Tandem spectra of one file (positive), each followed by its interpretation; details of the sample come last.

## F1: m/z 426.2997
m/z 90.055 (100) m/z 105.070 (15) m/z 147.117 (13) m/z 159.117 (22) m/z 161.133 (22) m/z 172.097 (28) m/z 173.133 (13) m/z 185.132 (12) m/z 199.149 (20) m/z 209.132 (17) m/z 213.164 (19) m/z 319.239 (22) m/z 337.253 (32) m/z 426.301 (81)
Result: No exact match. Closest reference: Ala-HDCA, CC(NC(=O)CCC(C)C1CCC2C3CC(O)C4CC(O)CCC4(C)C3CCC12C)C(=O)O ([M+H-2H2O]+ 428.3159), shifted by -2.0157 (-H2). That gives C27H40NO3+. The link is tentative. Eluted at 4.1 min.
Peak assignments: m/z 426.301 precursor; m/z 337.253 C24H33O+; m/z 213.164 C16H21+; m/z 209.132 C16H17+; m/z 199.149 C15H19+; m/z 185.132 C14H17+; m/z 173.133 C13H17+; m/z 172.097 C8H14NO3+; m/z 161.133 C12H17+; m/z 159.117 C12H15+; m/z 147.117 C11H15+; m/z 105.070 C8H9+; m/z 90.055 C3H8NO2+

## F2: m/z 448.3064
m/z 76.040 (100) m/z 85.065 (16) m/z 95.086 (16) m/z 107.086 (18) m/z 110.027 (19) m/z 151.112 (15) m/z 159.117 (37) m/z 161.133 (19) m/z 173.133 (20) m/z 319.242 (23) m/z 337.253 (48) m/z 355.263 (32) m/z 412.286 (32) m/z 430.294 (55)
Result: Composition C26H42NO5+; not identified further. Estimated probability 1.00. Eluted at 4.1 min.
Peak assignments: m/z 430.294 C26H40NO4+; m/z 412.286 C26H38NO3+; m/z 355.263 C24H35O2+; m/z 337.253 C24H33O+; m/z 319.242 C24H31+; m/z 173.133 C13H17+; m/z 161.133 C12H17+; m/z 159.117 C12H15+; m/z 151.112 C10H15O+; m/z 107.086 C8H11+; m/z 95.086 C7H11+; m/z 85.065 C5H9O+; m/z 76.040 C2H6NO2+

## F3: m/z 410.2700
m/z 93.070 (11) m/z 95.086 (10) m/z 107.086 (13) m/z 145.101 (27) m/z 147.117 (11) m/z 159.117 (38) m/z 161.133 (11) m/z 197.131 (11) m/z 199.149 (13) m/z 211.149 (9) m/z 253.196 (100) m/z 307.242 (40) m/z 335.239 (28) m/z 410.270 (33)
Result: Composition C26H36NO3+; not identified further. Likely class: Steroids and steroid derivatives. Estimated probability 0.91. Eluted at 4.2 min.
Peak assignments: m/z 410.270 precursor; m/z 335.239 C24H31O+; m/z 307.242 C23H31+; m/z 253.196 C19H25+; m/z 211.149 C16H19+; m/z 199.149 C15H19+; m/z 161.133 C12H17+; m/z 159.117 C12H15+; m/z 147.117 C11H15+; m/z 145.101 C11H13+; m/z 107.086 C8H11+; m/z 95.086 C7H11+; m/z 93.070 C7H9+

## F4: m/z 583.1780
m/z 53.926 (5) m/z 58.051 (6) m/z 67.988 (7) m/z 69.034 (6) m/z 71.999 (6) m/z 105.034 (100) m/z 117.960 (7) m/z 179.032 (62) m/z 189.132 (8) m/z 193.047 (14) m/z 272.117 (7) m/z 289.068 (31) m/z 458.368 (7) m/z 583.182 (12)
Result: Likely formula C28H32O12 ([M+Na]+, ion C28H32NaO12+). Estimated probability 0.93. Eluted at 4.3 min.
Peak assignments: m/z 583.182 precursor; m/z 289.068 C13H14NaO6+; m/z 193.047 C8H10NaO4+; m/z 179.032 C7H8NaO4+; m/z 105.034 C7H5O+; m/z 69.034 C4H5O+

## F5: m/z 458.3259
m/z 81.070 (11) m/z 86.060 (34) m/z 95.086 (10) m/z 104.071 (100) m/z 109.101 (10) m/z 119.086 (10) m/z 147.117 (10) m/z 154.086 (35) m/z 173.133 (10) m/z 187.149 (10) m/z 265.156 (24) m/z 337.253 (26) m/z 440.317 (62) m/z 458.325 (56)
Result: Likely formula C28H47NO6 ([M+H-2H2O]+, ion C28H44NO4+). Estimated probability 0.74. Eluted at 4.3 min.
Candidates for C28H47NO6 [M+H-2H2O]+, with the chance of each: CC(CCC(=O)NCCCC(=O)O)C1CCC2C3C(O)C(O)C4CC(O)CCC4(C)C3CCC12C (in silico) (0.11); other (0.89)
Peak assignments: m/z 458.325 precursor; m/z 440.317 C28H42NO3+; m/z 337.253 C24H33O+; m/z 187.149 C14H19+; m/z 173.133 C13H17+; m/z 154.086 C8H12NO2+; m/z 147.117 C11H15+; m/z 119.086 C9H11+; m/z 109.101 C8H13+; m/z 104.071 C4H10NO2+; m/z 95.086 C7H11+; m/z 86.060 C4H8NO+; m/z 81.070 C6H9+

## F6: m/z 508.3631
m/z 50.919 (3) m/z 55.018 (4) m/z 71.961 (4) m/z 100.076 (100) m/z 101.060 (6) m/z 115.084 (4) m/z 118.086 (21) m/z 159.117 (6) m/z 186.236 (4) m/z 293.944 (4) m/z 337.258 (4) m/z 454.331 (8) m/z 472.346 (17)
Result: Likely formula C29H49NO6 ([M+H]+, ion C29H50NO6+). Estimated probability 0.95. Eluted at 4.3 min.
Peak assignments: m/z 454.331 C29H44NO3+; m/z 337.258 C17H37O6+; m/z 159.117 C12H15+; m/z 118.086 C5H12NO2+; m/z 101.060 C5H9O2+; m/z 100.076 C5H10NO+

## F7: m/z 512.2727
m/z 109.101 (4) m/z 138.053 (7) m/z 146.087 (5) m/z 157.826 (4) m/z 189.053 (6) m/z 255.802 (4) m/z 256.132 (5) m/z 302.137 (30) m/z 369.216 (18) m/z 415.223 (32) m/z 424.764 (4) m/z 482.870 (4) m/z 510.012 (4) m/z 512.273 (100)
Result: Likely formula C26H39N3O6 ([M+Na]+, ion C26H39N3NaO6+). Likely class: Carboxylic acids and derivatives. Estimated probability 0.93. Eluted at 4.5 min.
Peak assignments: m/z 512.273 precursor; m/z 415.223 C23H31N2O5+; m/z 302.137 C15H21NNaO4+; m/z 256.132 C14H19NNaO2+; m/z 189.053 C9H10NaO3+; m/z 138.053 C5H9NNaO2+; m/z 109.101 C8H13+

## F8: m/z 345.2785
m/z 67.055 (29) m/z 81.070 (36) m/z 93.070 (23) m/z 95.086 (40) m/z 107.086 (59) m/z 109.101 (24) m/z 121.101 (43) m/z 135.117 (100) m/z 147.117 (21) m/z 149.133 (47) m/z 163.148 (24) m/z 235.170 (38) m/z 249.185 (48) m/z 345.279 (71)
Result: Composition C23H37O2+; not identified further. Likely class: Steroids and steroid derivatives. Estimated probability 0.99. Eluted at 4.6 min.
Candidates, with the chance of each: CC(CCC(=O)O)C1CCC2C1CCC1C2CCC2CC(O)CCC21C as [M+H-H2O]+ (0.13); CC(CCC(=O)O)C1CCC2C3CCC4CC(O)CCC4C3CCC12C as [M+H-H2O]+ (0.09); Cardanolide, CC12CCCCC1CCC1C2CCC2(C)C(C3COC(=O)C3)CCC12 as [M+H]+ (0.03); other (0.75)
Peak assignments: m/z 345.279 precursor; m/z 249.185 C16H25O2+; m/z 235.170 C15H23O2+; m/z 163.148 C12H19+; m/z 149.133 C11H17+; m/z 147.117 C11H15+; m/z 135.117 C10H15+; m/z 121.101 C9H13+; m/z 109.101 C8H13+; m/z 107.086 C8H11+; m/z 95.086 C7H11+; m/z 93.070 C7H9+; m/z 81.070 C6H9+; m/z 67.055 C5H7+

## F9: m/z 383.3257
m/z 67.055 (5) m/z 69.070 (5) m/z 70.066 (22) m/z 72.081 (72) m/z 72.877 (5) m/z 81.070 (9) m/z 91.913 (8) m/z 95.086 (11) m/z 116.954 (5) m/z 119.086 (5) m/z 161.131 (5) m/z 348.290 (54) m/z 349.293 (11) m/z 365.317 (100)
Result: Likely formula C22H42N2O3 ([M+H]+, ion C22H43N2O3+). Estimated probability 0.95. Eluted at 4.6 min.
Peak assignments: m/z 365.317 C22H41N2O2+; m/z 348.290 C22H38NO2+; m/z 119.086 C9H11+; m/z 95.086 C7H11+; m/z 81.070 C6H9+; m/z 72.081 C4H10N+; m/z 70.066 C4H8N+; m/z 69.070 C5H9+; m/z 67.055 C5H7+

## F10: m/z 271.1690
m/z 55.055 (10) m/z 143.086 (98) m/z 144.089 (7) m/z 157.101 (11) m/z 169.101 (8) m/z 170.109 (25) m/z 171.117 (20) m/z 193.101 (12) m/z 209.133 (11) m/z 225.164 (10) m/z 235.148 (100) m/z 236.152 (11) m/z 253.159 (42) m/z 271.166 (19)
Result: Composition C18H23O2+; not identified further. Estimated probability 0.99. Eluted at 4.6 min.
Peak assignments: m/z 253.159 C18H21O+; m/z 235.148 C18H19+; m/z 225.164 C17H21+; m/z 209.133 C16H17+; m/z 193.101 C15H13+; m/z 171.117 C13H15+; m/z 170.109 C13H14+•; m/z 169.101 C13H13+; m/z 157.101 C12H13+; m/z 143.086 C11H11+; m/z 55.055 C4H7+

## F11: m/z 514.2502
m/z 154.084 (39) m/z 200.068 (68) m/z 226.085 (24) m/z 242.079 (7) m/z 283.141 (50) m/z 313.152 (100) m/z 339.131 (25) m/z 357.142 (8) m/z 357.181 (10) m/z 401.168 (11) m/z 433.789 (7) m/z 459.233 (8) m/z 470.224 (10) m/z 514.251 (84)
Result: No confident match or formula. Eluted at 4.7 min.

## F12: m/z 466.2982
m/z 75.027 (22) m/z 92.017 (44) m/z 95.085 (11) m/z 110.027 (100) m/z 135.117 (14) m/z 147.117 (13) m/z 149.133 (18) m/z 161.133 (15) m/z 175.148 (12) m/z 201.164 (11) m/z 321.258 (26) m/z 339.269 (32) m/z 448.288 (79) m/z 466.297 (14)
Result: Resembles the [M+H-H2O]+ spectrum of Taurodeoxycholic acid (CC(CCC(=O)NCCS(=O)(=O)O)C1CCC2C3CCC4CC(O)CCC4(C)C3CC(O)C12C, m/z 482.2935); the precursor differs by -O. Ion formula C26H44NO4S+. The scaffold is a hypothesis. Eluted at 4.7 min.
Peak assignments: m/z 466.297 precursor; m/z 448.288 C26H42NO3S+; m/z 339.269 C24H35O+; m/z 321.258 C24H33+; m/z 201.164 C15H21+; m/z 175.148 C13H19+; m/z 161.133 C12H17+; m/z 149.133 C11H17+; m/z 147.117 C11H15+; m/z 135.117 C10H15+; m/z 110.027 C2H8NO2S+

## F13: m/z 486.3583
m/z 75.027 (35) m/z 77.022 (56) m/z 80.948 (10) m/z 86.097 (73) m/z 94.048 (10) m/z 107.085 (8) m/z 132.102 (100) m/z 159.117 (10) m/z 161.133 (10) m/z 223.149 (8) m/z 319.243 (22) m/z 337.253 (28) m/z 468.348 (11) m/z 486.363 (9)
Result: Composition C30H48NO4+; not identified further. Likely class: Steroids and steroid derivatives. Estimated probability 0.99. Eluted at 4.9 min.
Candidates for C30H51NO6 [M+H-2H2O]+, with the chance of each: CC(C)CC(NC(=O)CCC(C)C1CCC2C3C(O)C(O)C4CC(O)CCC4(C)C3CCC12C)C(=O)O (in silico) (0.14); Ile/Leu-gMCA, CCC(C)C(NC(=O)CCC(C)C1CCC2C3C(O)C(O)C4CC(O)CCC4(C)C3CCC12C)C(=O)O (in silico) (0.06); other (0.80)
Peak assignments: m/z 486.363 precursor; m/z 468.348 C30H46NO3+; m/z 337.253 C24H33O+; m/z 223.149 C17H19+; m/z 161.133 C12H17+; m/z 159.117 C12H15+; m/z 132.102 C6H14NO2+; m/z 107.085 C8H11+; m/z 86.097 C5H12N+

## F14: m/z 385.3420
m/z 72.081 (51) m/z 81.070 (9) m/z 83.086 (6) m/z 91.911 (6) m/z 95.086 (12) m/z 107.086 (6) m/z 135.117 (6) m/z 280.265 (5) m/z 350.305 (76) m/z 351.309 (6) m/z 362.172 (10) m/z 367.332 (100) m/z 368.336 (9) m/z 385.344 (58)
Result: Likely formula C22H44N2O3 ([M+H]+, ion C22H45N2O3+). Estimated probability 0.96. Eluted at 4.9 min.
Peak assignments: m/z 385.344 precursor; m/z 367.332 C22H43N2O2+; m/z 350.305 C22H40NO2+; m/z 135.117 C10H15+; m/z 107.086 C8H11+; m/z 95.086 C7H11+; m/z 83.086 C6H11+; m/z 81.070 C6H9+; m/z 72.081 C4H10N+

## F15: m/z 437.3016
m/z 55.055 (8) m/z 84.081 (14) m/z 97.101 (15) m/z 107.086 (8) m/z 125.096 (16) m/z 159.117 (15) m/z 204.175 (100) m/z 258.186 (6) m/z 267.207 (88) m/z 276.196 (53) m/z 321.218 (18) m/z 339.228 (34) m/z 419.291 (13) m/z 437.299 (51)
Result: Best ion formula, uncertain: C24H41N2O5+. Estimated probability 0.64. Eluted at 4.9 min.
Peak assignments: m/z 437.299 precursor; m/z 419.291 C24H39N2O4+; m/z 339.228 C18H31N2O4+; m/z 321.218 C18H29N2O3+; m/z 276.196 C17H26NO2+; m/z 267.207 C15H27N2O2+; m/z 258.186 C17H24NO+; m/z 204.175 C14H22N+; m/z 159.117 C12H15+; m/z 125.096 C8H13O+; m/z 107.086 C8H11+; m/z 97.101 C7H13+; m/z 84.081 C5H10N+; m/z 55.055 C4H7+

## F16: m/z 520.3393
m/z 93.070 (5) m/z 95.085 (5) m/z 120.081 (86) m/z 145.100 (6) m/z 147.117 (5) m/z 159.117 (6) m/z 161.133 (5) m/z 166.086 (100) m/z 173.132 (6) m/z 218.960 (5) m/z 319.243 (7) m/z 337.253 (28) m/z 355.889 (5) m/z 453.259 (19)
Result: Composition C33H46NO4+; not identified further. Likely class: Steroids and steroid derivatives. Estimated probability 0.99. Eluted at 4.9 min.
Peak assignments: m/z 337.253 C24H33O+; m/z 319.243 C24H31+; m/z 166.086 C9H12NO2+; m/z 161.133 C12H17+; m/z 159.117 C12H15+; m/z 147.117 C11H15+; m/z 145.100 C11H13+; m/z 120.081 C8H10N+; m/z 95.085 C7H11+; m/z 93.070 C7H9+

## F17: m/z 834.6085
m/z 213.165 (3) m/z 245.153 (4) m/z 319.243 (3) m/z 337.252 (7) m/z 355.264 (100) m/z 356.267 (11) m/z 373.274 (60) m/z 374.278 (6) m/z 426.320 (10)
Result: Composition C48H84NO10+; not identified further. Estimated probability 0.95. Eluted at 5.0 min.
Peak assignments: m/z 426.320 C24H44NO5+; m/z 373.274 C24H37O3+; m/z 355.264 C24H35O2+; m/z 337.252 C24H33O+; m/z 245.153 C16H21O2+

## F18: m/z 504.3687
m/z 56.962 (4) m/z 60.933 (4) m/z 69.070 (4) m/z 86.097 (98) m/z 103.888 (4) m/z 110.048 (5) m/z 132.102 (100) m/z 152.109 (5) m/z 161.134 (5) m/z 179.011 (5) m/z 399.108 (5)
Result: Composition C30H50NO5+; not identified further. Estimated probability 0.98. Eluted at 5.0 min.
Peak assignments: m/z 161.134 C12H17+; m/z 132.102 C6H14NO2+; m/z 86.097 C5H12N+; m/z 69.070 C5H9+

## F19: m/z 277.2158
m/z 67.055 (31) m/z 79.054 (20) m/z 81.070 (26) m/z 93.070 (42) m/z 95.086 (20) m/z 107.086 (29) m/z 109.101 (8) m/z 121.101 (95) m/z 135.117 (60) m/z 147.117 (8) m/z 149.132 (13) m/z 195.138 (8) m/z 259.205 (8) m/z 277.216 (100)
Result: [M+H-H2O]+ of FA 18:3;O, C18H30O3; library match, given at the level the spectrum supports. Belongs to fatty acid. Eluted at 5.0 min.
Peak assignments: m/z 277.216 precursor; m/z 149.132 C11H17+; m/z 147.117 C11H15+; m/z 135.117 C10H15+; m/z 121.101 C9H13+; m/z 109.101 C8H13+; m/z 107.086 C8H11+; m/z 95.086 C7H11+; m/z 93.070 C7H9+; m/z 81.070 C6H9+; m/z 79.054 C6H7+; m/z 67.055 C5H7+

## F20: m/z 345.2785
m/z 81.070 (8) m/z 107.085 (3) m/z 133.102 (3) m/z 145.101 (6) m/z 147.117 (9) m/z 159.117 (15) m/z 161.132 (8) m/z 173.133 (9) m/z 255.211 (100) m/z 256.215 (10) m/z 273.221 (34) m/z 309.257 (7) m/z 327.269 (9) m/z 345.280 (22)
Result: Composition C23H37O2+; not identified further. Likely class: Steroids and steroid derivatives. Estimated probability 0.99. Eluted at 5.1 min.
Peak assignments: m/z 345.280 precursor; m/z 327.269 C23H35O+; m/z 309.257 C23H33+; m/z 273.221 C19H29O+; m/z 255.211 C19H27+; m/z 173.133 C13H17+; m/z 161.132 C12H17+; m/z 159.117 C12H15+; m/z 147.117 C11H15+; m/z 145.101 C11H13+; m/z 81.070 C6H9+

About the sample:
Organism: Rattus norvegicus
Instrument: Q Exactive
Preparation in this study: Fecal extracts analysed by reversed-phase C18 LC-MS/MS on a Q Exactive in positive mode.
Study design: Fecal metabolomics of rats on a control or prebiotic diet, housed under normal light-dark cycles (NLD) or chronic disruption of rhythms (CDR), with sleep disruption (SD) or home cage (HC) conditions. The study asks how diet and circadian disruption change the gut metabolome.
Material: feces
Treatment: control diet
Study: ONR Primary - Rat - fecal
Accession: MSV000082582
